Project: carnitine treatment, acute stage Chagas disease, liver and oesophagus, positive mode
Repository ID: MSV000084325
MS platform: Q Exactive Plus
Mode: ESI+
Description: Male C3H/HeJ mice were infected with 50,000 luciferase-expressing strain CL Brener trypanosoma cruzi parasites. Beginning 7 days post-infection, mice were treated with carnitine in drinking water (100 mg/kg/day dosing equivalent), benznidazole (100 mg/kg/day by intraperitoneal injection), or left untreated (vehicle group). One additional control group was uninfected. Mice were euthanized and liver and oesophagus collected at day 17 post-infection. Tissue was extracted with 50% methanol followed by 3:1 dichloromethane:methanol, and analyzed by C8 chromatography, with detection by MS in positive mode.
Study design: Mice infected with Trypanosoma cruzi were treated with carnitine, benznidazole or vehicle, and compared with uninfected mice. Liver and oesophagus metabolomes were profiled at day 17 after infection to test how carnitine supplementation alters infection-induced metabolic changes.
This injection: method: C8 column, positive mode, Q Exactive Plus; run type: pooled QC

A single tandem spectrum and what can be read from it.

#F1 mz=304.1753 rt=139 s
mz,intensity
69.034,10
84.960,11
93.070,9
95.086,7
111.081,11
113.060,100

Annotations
F1 (304.1753): Peaks explained: 113.060 C6H9O2+, 111.081 C7H11O+, 95.086 C7H11+, 93.070 C7H9+, 69.034 C4H5O+. Likely formula C14H22O6 ([M+NH4]+, ion C14H26NO6+). Estimated probability 0.99.
Structure candidates for C14H22O6 [M+NH4]+, most likely first: C=C(C)C(=O)OCCOCCOCCOC(=O)C(=C)C: 0.33; C=C(C)C(=O)OCCOOCC1CCCCC1C(=O)O: 0.04; something else: 0.63
